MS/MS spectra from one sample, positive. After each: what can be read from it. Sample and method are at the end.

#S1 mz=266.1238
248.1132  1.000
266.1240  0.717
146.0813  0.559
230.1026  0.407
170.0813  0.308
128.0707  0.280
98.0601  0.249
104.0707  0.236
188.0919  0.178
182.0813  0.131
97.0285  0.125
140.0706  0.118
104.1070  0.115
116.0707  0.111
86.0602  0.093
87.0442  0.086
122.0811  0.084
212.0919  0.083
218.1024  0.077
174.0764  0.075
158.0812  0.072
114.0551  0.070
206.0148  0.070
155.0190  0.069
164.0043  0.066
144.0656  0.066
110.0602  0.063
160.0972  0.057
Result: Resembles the [M+H]+ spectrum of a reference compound (CC(NC(C=O)C(O)C(O)C(O)CO)C(O)O, m/z 254.1234); the precursor differs by +C. That gives C10H19NO7 ([M+H]+). Treat the relationship as a lead only. Retention time: 20 s.
Annotated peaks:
  86.0602: C4H8NO+ (loss of C6H12O6)
  97.0285: C5H5O2+ (loss of C5H15NO5)
  98.0601: C5H8NO+ (loss of C5H12O6)
  104.0707: C4H10NO2+ (loss of C6H10O5)
  110.0602: C6H8NO+ (loss of C4H12O6)
  114.0551: C5H8NO2+ (loss of C5H12O5)
  116.0707: C5H10NO2+ (loss of C5H10O5)
  128.0707: C6H10NO2+ (loss of C4H10O5)
  140.0706: C7H10NO2+ (loss of C3H10O5)
  144.0656: C6H10NO3+ (loss of C4H10O4)
  146.0813: C6H12NO3+ (loss of C4H8O4)
  158.0812: C7H12NO3+ (loss of C3H8O4)
  170.0813: C8H12NO3+ (loss of C2H8O4)
  174.0764: C7H12NO4+ (loss of C3H8O3)
  182.0813: C9H12NO3+ (loss of CH8O4)
  188.0919: C8H14NO4+ (loss of C2H6O3)
  212.0919: C10H14NO4+ (loss of 3 H2O)
  218.1024: C9H16NO5+ (loss of CH4O2)
  230.1026: C10H16NO5+ (loss of 2 H2O)
  248.1132: C10H18NO6+ (loss of H2O)
  266.1240: C10H20NO7+ (precursor)

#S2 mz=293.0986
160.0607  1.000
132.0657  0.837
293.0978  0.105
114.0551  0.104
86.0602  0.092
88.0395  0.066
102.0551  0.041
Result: Level 2: EDTA | C10H16N2O8 | [M+H]+ | O=C(O)CN(CCN(CC(=O)O)CC(=O)O)CC(=O)O. Compound class: Carboxylic acids and derivatives. Retention time: 28 s.
Annotated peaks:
  86.0602: C4H8NO+
  88.0395: C3H6NO2+
  102.0551: C4H8NO2+ (loss of C6H9NO6)
  114.0551: C5H8NO2+ (loss of C5H9NO6)
  132.0657: C5H10NO3+ (loss of C5H7NO5)
  160.0607: C6H10NO4+ (loss of C4H7NO4)
  293.0978: C10H17N2O8+ (precursor)

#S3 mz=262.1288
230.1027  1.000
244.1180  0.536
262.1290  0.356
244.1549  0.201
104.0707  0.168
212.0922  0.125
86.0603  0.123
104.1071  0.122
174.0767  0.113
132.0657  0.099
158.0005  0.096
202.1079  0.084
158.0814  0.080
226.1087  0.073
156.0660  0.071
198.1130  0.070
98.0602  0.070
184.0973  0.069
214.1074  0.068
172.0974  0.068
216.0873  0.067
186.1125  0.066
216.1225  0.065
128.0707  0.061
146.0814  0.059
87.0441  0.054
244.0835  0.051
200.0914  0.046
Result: Ion formula probably C11H20NO6+. Retention time: 28 s.
Annotated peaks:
  86.0603: C4H8NO+ (loss of C7H12O5)
  87.0441: C4H7O2+ (loss of C7H13NO4)
  98.0602: C5H8NO+ (loss of C6H12O5)
  104.0707: C4H10NO2+ (loss of C7H10O4)
  104.1071: C5H14NO+ (loss of C6H6O5)
  128.0707: C6H10NO2+ (loss of C5H10O4)
  132.0657: C5H10NO3+ (loss of C6H10O3)
  146.0814: C6H12NO3+ (loss of C5H8O3)
  156.0660: C7H10NO3+ (loss of C4H10O3)
  158.0814: C7H12NO3+ (loss of C4H8O3)
  172.0974: C8H14NO3+ (loss of C3H6O3)
  174.0767: C7H12NO4+ (loss of C4H8O2)
  184.0973: C9H14NO3+ (loss of C2H6O3)
  186.1125: C9H16NO3+ (loss of C2H4O3)
  198.1130: C10H16NO3+ (loss of CH2O2 + H2O)
  200.0914: C9H14NO4+ (loss of C2H6O2)
  202.1079: C9H16NO4+ (loss of C2H4O2)
  212.0922: C10H14NO4+ (loss of CH6O2)
  214.1074: C10H16NO4+ (loss of CH4O2)
  216.0873: C9H14NO5+ (loss of C2H6O)
  216.1225: C10H18NO4+ (loss of CH2O2)
  226.1087: C11H16NO4+ (loss of 2 H2O)
  230.1027: C10H16NO5+ (loss of CH4O)
  244.1180: C11H18NO5+ (loss of H2O)
  262.1290: C11H20NO6+ (precursor)

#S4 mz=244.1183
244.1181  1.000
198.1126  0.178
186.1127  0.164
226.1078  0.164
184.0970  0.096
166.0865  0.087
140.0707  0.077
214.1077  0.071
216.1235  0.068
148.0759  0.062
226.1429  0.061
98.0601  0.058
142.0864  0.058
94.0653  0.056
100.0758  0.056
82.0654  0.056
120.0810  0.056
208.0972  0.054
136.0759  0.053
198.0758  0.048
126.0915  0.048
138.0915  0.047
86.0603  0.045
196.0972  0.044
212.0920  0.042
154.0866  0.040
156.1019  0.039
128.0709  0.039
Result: Composition C11H18NO5+; not identified further. Retention time: 30 s.
Annotated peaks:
  82.0654: C5H8N+ (loss of C6H10O5)
  86.0603: C4H8NO+ (loss of C7H10O4)
  94.0653: C6H8N+ (loss of C5H10O5)
  98.0601: C5H8NO+ (loss of C6H10O4)
  100.0758: C5H10NO+ (loss of C6H8O4)
  120.0810: C8H10N+ (loss of C3H8O5)
  126.0915: C7H12NO+ (loss of C4H6O4)
  128.0709: C6H10NO2+ (loss of C5H8O3)
  136.0759: C8H10NO+ (loss of C3H8O4)
  138.0915: C8H12NO+ (loss of C3H6O4)
  140.0707: C7H10NO2+ (loss of C4H8O3)
  142.0864: C7H12NO2+ (loss of C4H6O3)
  148.0759: C9H10NO+ (loss of C2H8O4)
  154.0866: C8H12NO2+ (loss of C3H6O3)
  156.1019: C8H14NO2+ (loss of C3H4O3)
  166.0865: C9H12NO2+ (loss of C2H6O3)
  184.0970: C9H14NO3+ (loss of C2H4O2)
  186.1127: C9H16NO3+ (loss of C2H2O2)
  196.0972: C10H14NO3+ (loss of CH4O2)
  198.0758: C9H12NO4+ (loss of C2H6O)
  198.1126: C10H16NO3+ (loss of CH2O2)
  208.0972: C11H14NO3+ (loss of 2 H2O)
  212.0920: C10H14NO4+ (loss of CH4O)
  214.1077: C10H16NO4+ (loss of CH2O)
  216.1235: C10H18NO4+ (loss of CO)
  226.1078: C11H16NO4+ (loss of H2O)
  244.1181: C11H18NO5+ (precursor)

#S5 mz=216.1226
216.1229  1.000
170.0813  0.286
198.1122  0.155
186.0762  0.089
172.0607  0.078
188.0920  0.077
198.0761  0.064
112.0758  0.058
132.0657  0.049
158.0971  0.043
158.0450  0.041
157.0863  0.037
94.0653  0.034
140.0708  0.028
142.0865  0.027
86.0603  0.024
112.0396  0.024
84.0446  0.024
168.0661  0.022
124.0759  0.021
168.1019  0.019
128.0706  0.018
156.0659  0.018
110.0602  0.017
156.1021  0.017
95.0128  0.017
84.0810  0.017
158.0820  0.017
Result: Composition C10H18NO4+; not identified further. Retention time: 31 s.
Annotated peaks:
  84.0446: C4H6NO+ (loss of C6H12O3)
  84.0810: C5H10N+ (loss of C5H8O4)
  86.0603: C4H8NO+ (loss of C6H10O3)
  94.0653: C6H8N+ (loss of C4H10O4)
  95.0128: C5H3O2+ (loss of C5H15NO2)
  110.0602: C6H8NO+ (loss of C4H10O3)
  112.0396: C5H6NO2+ (loss of C5H12O2)
  112.0758: C6H10NO+ (loss of C4H8O3)
  124.0759: C7H10NO+ (loss of C3H8O3)
  128.0706: C6H10NO2+ (loss of C4H8O2)
  132.0657: C5H10NO3+ (loss of C5H8O)
  140.0708: C7H10NO2+ (loss of C3H8O2)
  142.0865: C7H12NO2+ (loss of C3H6O2)
  156.0659: C7H10NO3+ (loss of C3H8O)
  156.1021: C8H14NO2+ (loss of C2H4O2)
  157.0863: C8H13O3+ (loss of C2H5NO)
  158.0450: C6H8NO4+ (loss of C4H10)
  158.0820: C7H12NO3+ (loss of C3H6O)
  168.0661: C8H10NO3+ (loss of C2H8O)
  168.1019: C9H14NO2+ (loss of CH4O2)
  170.0813: C8H12NO3+ (loss of C2H6O)
  172.0607: C7H10NO4+ (loss of C3H8)
  186.0762: C8H12NO4+ (loss of C2H6)
  188.0920: C8H14NO4+ (loss of C2H4)
  198.1122: C10H16NO3+ (loss of H2O)
  216.1229: C10H18NO4+ (precursor)

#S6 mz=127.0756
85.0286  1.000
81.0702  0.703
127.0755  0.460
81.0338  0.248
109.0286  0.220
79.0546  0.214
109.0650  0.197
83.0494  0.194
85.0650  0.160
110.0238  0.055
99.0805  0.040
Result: Composition C7H11O2+; not identified further. Retention time: 33 s.
Annotated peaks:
  79.0546: C6H7+ (loss of CH4O2)
  81.0338: C5H5O+ (loss of C2H6O)
  81.0702: C6H9+ (loss of CH2O2)
  83.0494: C5H7O+ (loss of C2H4O)
  85.0286: C4H5O2+ (loss of C3H6)
  85.0650: C5H9O+ (loss of C2H2O)
  99.0805: C6H11O+ (loss of CO)
  109.0650: C7H9O+ (loss of H2O)
  127.0755: C7H11O2+ (precursor)

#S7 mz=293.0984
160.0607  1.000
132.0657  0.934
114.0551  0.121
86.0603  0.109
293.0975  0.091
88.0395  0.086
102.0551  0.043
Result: [M+H]+ of EDTA (C10H16N2O8); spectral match. O=C(O)CN(CCN(CC(=O)O)CC(=O)O)CC(=O)O. Class: Carboxylic acids and derivatives. Retention time: 33 s.
Annotated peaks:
  86.0603: C4H8NO+
  88.0395: C3H6NO2+
  102.0551: C4H8NO2+ (loss of C6H9NO6)
  114.0551: C5H8NO2+ (loss of C5H9NO6)
  132.0657: C5H10NO3+ (loss of C5H7NO5)
  160.0607: C6H10NO4+ (loss of C4H7NO4)
  293.0975: C10H17N2O8+ (precursor)

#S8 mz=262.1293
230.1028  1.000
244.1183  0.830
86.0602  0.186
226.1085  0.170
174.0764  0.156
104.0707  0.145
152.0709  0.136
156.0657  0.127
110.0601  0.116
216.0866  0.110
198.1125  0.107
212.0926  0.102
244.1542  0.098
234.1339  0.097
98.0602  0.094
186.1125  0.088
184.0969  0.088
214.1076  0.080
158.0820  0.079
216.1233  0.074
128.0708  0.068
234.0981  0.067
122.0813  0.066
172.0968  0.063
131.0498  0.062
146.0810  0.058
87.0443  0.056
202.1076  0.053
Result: Ion formula probably C11H20NO6+. Retention time: 34 s.
Annotated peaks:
  86.0602: C4H8NO+ (loss of C7H12O5)
  87.0443: C4H7O2+ (loss of C7H13NO4)
  98.0602: C5H8NO+ (loss of C6H12O5)
  104.0707: C4H10NO2+ (loss of C7H10O4)
  110.0601: C6H8NO+ (loss of C5H12O5)
  122.0813: C4H12NO3+ (loss of C7H8O3)
  128.0708: C6H10NO2+ (loss of C5H10O4)
  131.0498: C9H7O+ (loss of C2H13NO5)
  146.0810: C6H12NO3+ (loss of C5H8O3)
  152.0709: C8H10NO2+ (loss of C3H10O4)
  156.0657: C7H10NO3+ (loss of C4H10O3)
  158.0820: C7H12NO3+ (loss of C4H8O3)
  172.0968: C8H14NO3+ (loss of C3H6O3)
  174.0764: C7H12NO4+ (loss of C4H8O2)
  184.0969: C9H14NO3+ (loss of C2H6O3)
  186.1125: C9H16NO3+ (loss of C2H4O3)
  198.1125: C10H16NO3+ (loss of CH2O2 + H2O)
  202.1076: C9H16NO4+ (loss of C2H4O2)
  212.0926: C10H14NO4+ (loss of CH6O2)
  214.1076: C10H16NO4+ (loss of CH4O2)
  216.0866: C9H14NO5+ (loss of C2H6O)
  216.1233: C10H18NO4+ (loss of CH2O2)
  226.1085: C11H16NO4+ (loss of 2 H2O)
  230.1028: C10H16NO5+ (loss of CH4O)
  234.0981: C9H16NO6+ (loss of C2H4)
  234.1339: C10H20NO5+ (loss of CO)
  244.1183: C11H18NO5+ (loss of H2O)

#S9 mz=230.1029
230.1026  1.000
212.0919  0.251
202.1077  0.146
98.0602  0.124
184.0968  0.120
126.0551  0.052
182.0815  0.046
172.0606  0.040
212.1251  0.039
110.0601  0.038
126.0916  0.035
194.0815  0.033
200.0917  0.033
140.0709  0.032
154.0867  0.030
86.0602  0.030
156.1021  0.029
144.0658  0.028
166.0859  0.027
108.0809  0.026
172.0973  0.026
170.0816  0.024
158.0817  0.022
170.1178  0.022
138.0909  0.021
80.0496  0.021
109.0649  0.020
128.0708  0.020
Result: Composition C10H16NO5+; not identified further. Retention time: 34 s.
Annotated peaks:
  80.0496: C5H6N+ (loss of C5H10O5)
  86.0602: C4H8NO+ (loss of C6H8O4)
  98.0602: C5H8NO+ (loss of C5H8O4)
  108.0809: C7H10N+ (loss of C3H6O5)
  109.0649: C7H9O+ (loss of C3H7NO4)
  110.0601: C6H8NO+ (loss of C4H8O4)
  126.0551: C6H8NO2+ (loss of C4H8O3)
  126.0916: C7H12NO+ (loss of C3H4O4)
  128.0708: C6H10NO2+ (loss of C4H6O3)
  138.0909: C8H12NO+ (loss of C2H4O4)
  140.0709: C7H10NO2+ (loss of C3H6O3)
  144.0658: C6H10NO3+ (loss of C4H6O2)
  154.0867: C8H12NO2+ (loss of C2H4O3)
  156.1021: C8H14NO2+ (loss of C2H2O3)
  158.0817: C7H12NO3+ (loss of C3H4O2)
  166.0859: C9H12NO2+ (loss of CH2O2 + H2O)
  170.0816: C8H12NO3+ (loss of C2H4O2)
  172.0606: C7H10NO4+ (loss of C3H6O)
  172.0973: C8H14NO3+ (loss of C2H2O2)
  182.0815: C9H12NO3+ (loss of CH4O2)
  184.0968: C9H14NO3+ (loss of CH2O2)
  194.0815: C10H12NO3+ (loss of 2 H2O)
  200.0917: C9H14NO4+ (loss of CH2O)
  202.1077: C9H16NO4+ (loss of CO)
  212.0919: C10H14NO4+ (loss of H2O)
  230.1026: C10H16NO5+ (precursor)

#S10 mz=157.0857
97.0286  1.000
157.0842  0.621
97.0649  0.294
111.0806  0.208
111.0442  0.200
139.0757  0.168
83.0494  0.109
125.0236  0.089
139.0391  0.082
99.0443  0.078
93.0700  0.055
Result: No confident match or formula. Retention time: 36 s.

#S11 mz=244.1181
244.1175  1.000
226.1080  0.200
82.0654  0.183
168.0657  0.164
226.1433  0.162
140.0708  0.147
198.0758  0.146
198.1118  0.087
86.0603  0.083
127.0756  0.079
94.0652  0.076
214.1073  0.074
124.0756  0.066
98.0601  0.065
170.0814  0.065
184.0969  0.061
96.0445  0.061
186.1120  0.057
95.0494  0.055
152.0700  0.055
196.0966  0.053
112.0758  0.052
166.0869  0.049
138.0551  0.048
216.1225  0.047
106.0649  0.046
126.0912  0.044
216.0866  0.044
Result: Composition C11H18NO5+; not identified further. Retention time: 37 s.
Annotated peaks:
  82.0654: C5H8N+ (loss of C6H10O5)
  86.0603: C4H8NO+ (loss of C7H10O4)
  94.0652: C6H8N+ (loss of C5H10O5)
  95.0494: C6H7O+ (loss of C5H11NO4)
  96.0445: C5H6NO+ (loss of C6H12O4)
  98.0601: C5H8NO+ (loss of C6H10O4)
  106.0649: C7H8N+ (loss of C4H10O5)
  112.0758: C6H10NO+ (loss of C5H8O4)
  124.0756: C7H10NO+ (loss of C4H8O4)
  126.0912: C7H12NO+ (loss of C4H6O4)
  127.0756: C7H11O2+ (loss of C4H7NO3)
  138.0551: C7H8NO2+ (loss of C4H10O3)
  140.0708: C7H10NO2+ (loss of C4H8O3)
  152.0700: C8H10NO2+ (loss of C3H8O3)
  166.0869: C9H12NO2+ (loss of C2H6O3)
  168.0657: C8H10NO3+ (loss of C3H8O2)
  170.0814: C8H12NO3+ (loss of C3H6O2)
  184.0969: C9H14NO3+ (loss of C2H4O2)
  186.1120: C9H16NO3+ (loss of C2H2O2)
  196.0966: C10H14NO3+ (loss of CH4O2)
  198.0758: C9H12NO4+ (loss of C2H6O)
  198.1118: C10H16NO3+ (loss of CH2O2)
  214.1073: C10H16NO4+ (loss of CH2O)
  216.0866: C9H14NO5+ (loss of C2H4)
  216.1225: C10H18NO4+ (loss of CO)
  226.1080: C11H16NO4+ (loss of H2O)
  244.1175: C11H18NO5+ (precursor)

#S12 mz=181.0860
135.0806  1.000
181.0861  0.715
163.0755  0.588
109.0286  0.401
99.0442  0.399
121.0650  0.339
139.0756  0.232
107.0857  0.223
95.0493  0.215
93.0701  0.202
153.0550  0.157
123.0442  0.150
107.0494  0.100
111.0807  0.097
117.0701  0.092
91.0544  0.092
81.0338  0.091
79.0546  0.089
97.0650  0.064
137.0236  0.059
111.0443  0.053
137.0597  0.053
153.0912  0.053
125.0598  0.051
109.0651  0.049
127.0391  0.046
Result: Composition C10H13O3+; not identified further. Retention time: 37 s.
Annotated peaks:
  79.0546: C6H7+ (loss of C4H6O3)
  81.0338: C5H5O+ (loss of C5H8O2)
  91.0544: C7H7+ (loss of C3H6O3)
  93.0701: C7H9+ (loss of C3H4O3)
  95.0493: C6H7O+ (loss of C4H6O2)
  97.0650: C6H9O+ (loss of C4H4O2)
  99.0442: C5H7O2+ (loss of C5H6O)
  107.0494: C7H7O+ (loss of C3H6O2)
  107.0857: C8H11+ (loss of C2H2O3)
  109.0286: C6H5O2+ (loss of C4H8O)
  109.0651: C7H9O+ (loss of C3H4O2)
  111.0443: C6H7O2+ (loss of C4H6O)
  111.0807: C7H11O+ (loss of C3H2O2)
  117.0701: C9H9+ (loss of CH2O2 + H2O)
  121.0650: C8H9O+ (loss of C2H4O2)
  123.0442: C7H7O2+ (loss of C3H6O)
  125.0598: C7H9O2+ (loss of C3H4O)
  127.0391: C6H7O3+ (loss of C4H6)
  137.0236: C7H5O3+ (loss of C3H8)
  137.0597: C8H9O2+ (loss of C2H4O)
  139.0756: C8H11O2+ (loss of C2H2O)
  153.0550: C8H9O3+ (loss of C2H4)
  153.0912: C9H13O2+ (loss of CO)
  163.0755: C10H11O2+ (loss of H2O)
  181.0861: C10H13O3+ (precursor)

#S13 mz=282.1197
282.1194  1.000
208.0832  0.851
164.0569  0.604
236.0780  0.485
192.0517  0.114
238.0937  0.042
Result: Likely formula C11H15N5O4 ([M+H]+, ion C11H16N5O4+). Likely class: Imidazopyrimidines. Retention time: 39 s.
Annotated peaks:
  164.0569: C6H6N5O+ (loss of C5H10O3)
  192.0517: C7H6N5O2+ (loss of C4H10O2)
  208.0832: C8H10N5O2+ (loss of C3H6O2)
  236.0780: C9H10N5O3+ (loss of C2H6O)
  238.0937: C9H12N5O3+ (loss of C2H4O)
  282.1194: C11H16N5O4+ (precursor)

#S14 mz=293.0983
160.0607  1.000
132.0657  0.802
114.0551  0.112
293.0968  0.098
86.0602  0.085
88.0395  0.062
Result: C10H16N2O8, seen as [M+H]+. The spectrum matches EDTA, O=C(O)CN(CCN(CC(=O)O)CC(=O)O)CC(=O)O (MSI level 2). Class: Organic acids and derivatives / Carboxylic acids and derivatives. Retention time: 39 s.
Annotated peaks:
  86.0602: C4H8NO+
  88.0395: C3H6NO2+
  114.0551: C5H8NO2+ (loss of C5H9NO6)
  132.0657: C5H10NO3+ (loss of C5H7NO5)
  160.0607: C6H10NO4+ (loss of C4H7NO4)
  293.0968: C10H17N2O8+ (precursor)

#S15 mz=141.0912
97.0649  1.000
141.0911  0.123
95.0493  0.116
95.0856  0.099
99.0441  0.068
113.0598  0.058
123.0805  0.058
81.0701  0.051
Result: Composition C8H13O2+; not identified further. Retention time: 40 s.
Annotated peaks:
  81.0701: C6H9+ (loss of C2H4O2)
  95.0493: C6H7O+ (loss of C2H6O)
  95.0856: C7H11+ (loss of CH2O2)
  97.0649: C6H9O+ (loss of C2H4O)
  99.0441: C5H7O2+ (loss of C3H6)
  113.0598: C6H9O2+ (loss of C2H4)
  141.0911: C8H13O2+ (precursor)

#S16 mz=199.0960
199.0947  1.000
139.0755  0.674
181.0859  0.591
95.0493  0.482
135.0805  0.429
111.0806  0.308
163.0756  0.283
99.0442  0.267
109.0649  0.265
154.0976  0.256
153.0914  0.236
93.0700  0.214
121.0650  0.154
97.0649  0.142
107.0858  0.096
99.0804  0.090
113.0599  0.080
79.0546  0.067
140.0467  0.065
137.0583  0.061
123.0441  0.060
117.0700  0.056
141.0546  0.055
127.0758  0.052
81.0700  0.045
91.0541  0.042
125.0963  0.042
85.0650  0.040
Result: No annotation. Retention time: 40 s.

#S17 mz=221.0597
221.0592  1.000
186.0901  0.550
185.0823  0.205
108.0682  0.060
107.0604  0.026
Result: Likely formula C10H9ClN4 ([M+H]+, ion C10H10ClN4+). Retention time: 40 s.
Chance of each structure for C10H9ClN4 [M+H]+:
  4-N-(6-chloropyridazin-3-yl)benzene-1,4-diamine, Nc1ccc(Nc2ccc(Cl)nn2)cc1, p=0.29
  4-N-(5-chloropyrimidin-2-yl)benzene-1,4-diamine, Nc1ccc(Nc2ncc(Cl)cn2)cc1, p=0.04
  Nc1ccc(Nc2nccc(Cl)n2)cc1 (in silico), p=0.03
  other, p=0.64
Annotated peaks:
  107.0604: C6H7N2+ (loss of C4H3ClN2)
  108.0682: C6H8N2+•
  185.0823: C10H9N4+ (loss of HCl)
  186.0901: C10H10N4+•
  221.0592: C10H10ClN4+ (precursor)

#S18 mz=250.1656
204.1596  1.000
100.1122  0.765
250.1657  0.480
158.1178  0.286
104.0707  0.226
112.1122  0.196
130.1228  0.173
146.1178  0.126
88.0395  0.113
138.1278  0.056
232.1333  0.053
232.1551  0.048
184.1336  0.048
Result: Level 3: related to the [M+H]+ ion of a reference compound, CC(C)CC(NCC(O)C(O)CO)C(=O)O, with +CH2 (+14.0157 Da). Formula C11H23NO5, [M+H]+. The link is tentative. Retention time: 44 s.
Annotated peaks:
  88.0395: C3H6NO2+ (loss of C8H18O3)
  100.1122: C6H14N+ (loss of C5H10O5)
  104.0707: C4H10NO2+ (loss of C7H14O3)
  112.1122: C7H14N+ (loss of C4H10O5)
  146.1178: C7H16NO2+ (loss of C4H8O3)
  158.1178: C8H16NO2+ (loss of C3H8O3)
  204.1596: C10H22NO3+ (loss of CH2O2)
  232.1551: C11H22NO4+ (loss of H2O)
  250.1657: C11H24NO5+ (precursor)

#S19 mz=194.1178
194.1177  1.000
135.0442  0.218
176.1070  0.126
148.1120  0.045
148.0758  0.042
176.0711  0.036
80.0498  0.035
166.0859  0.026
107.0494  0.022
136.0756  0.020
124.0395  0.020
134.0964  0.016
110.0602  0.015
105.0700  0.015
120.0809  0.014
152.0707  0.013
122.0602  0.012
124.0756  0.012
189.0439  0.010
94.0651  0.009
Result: Likely formula C11H15NO2 ([M+H]+, ion C11H16NO2+). Retention time: 44 s.
Chance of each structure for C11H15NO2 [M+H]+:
  2-phenyl-2-(propylamino)acetic acid, CCCNC(C(=O)O)c1ccccc1, p=0.13
  2-phenyl-2-(trimethylazaniumyl)acetate, C[N+](C)(C)C(C(=O)[O-])c1ccccc1, p=0.07
  other, p=0.80
Annotated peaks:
  80.0498: C5H6N+ (loss of C6H10O2)
  94.0651: C6H8N+ (loss of C5H8O2)
  105.0700: C8H9+ (loss of C3H7NO2)
  107.0494: C7H7O+ (loss of C4H9NO)
  110.0602: C6H8NO+ (loss of C5H8O)
  120.0809: C8H10N+ (loss of C3H6O2)
  122.0602: C7H8NO+ (loss of C4H8O)
  124.0395: C6H6NO2+ (loss of C5H10)
  124.0756: C7H10NO+ (loss of C4H6O)
  134.0964: C9H12N+ (loss of C2H4O2)
  135.0442: C8H7O2+ (loss of C3H9N)
  136.0756: C8H10NO+ (loss of C3H6O)
  148.0758: C9H10NO+ (loss of C2H6O)
  148.1120: C10H14N+ (loss of CH2O2)
  152.0707: C8H10NO2+ (loss of C3H6)
  166.0859: C9H12NO2+ (loss of C2H4)
  176.1070: C11H14NO+ (loss of H2O)
  194.1177: C11H16NO2+ (precursor)

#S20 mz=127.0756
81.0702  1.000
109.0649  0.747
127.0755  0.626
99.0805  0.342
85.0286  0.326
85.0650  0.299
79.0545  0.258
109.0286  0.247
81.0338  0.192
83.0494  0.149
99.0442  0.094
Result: Composition C7H11O2+; not identified further. Retention time: 45 s.
Annotated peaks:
  79.0545: C6H7+ (loss of CH4O2)
  81.0338: C5H5O+ (loss of C2H6O)
  81.0702: C6H9+ (loss of CH2O2)
  83.0494: C5H7O+ (loss of C2H4O)
  85.0286: C4H5O2+ (loss of C3H6)
  85.0650: C5H9O+ (loss of C2H2O)
  99.0442: C5H7O2+ (loss of C2H4)
  99.0805: C6H11O+ (loss of CO)
  109.0649: C7H9O+ (loss of H2O)
  127.0755: C7H11O2+ (precursor)

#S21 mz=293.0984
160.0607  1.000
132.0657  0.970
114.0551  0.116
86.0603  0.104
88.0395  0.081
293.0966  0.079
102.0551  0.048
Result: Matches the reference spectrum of EDTA. Formula C10H16N2O8, ion [M+H]+, structure O=C(O)CN(CCN(CC(=O)O)CC(=O)O)CC(=O)O. (Organic acids and derivatives / Carboxylic acids and derivatives). Retention time: 45 s.
Annotated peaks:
  86.0603: C4H8NO+
  88.0395: C3H6NO2+
  102.0551: C4H8NO2+ (loss of C6H9NO6)
  114.0551: C5H8NO2+ (loss of C5H9NO6)
  132.0657: C5H10NO3+ (loss of C5H7NO5)
  160.0607: C6H10NO4+ (loss of C4H7NO4)
  293.0966: C10H17N2O8+ (precursor)

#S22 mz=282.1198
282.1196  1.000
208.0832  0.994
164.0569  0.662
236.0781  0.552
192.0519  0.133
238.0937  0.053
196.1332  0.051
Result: Likely formula C11H15N5O4 ([M+H]+, ion C11H16N5O4+). Likely class: Imidazopyrimidines. Retention time: 46 s.
Annotated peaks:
  164.0569: C6H6N5O+ (loss of C5H10O3)
  192.0519: C7H6N5O2+ (loss of C4H10O2)
  208.0832: C8H10N5O2+ (loss of C3H6O2)
  236.0781: C9H10N5O3+ (loss of C2H6O)
  238.0937: C9H12N5O3+ (loss of C2H4O)
  282.1196: C11H16N5O4+ (precursor)

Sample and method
Study organism: Homo sapiens
Mass spectrometer: Q Exactive
Extract: ethanol
Material: surface swab
Setting: house
Study: Homechem LCMS data
Tags: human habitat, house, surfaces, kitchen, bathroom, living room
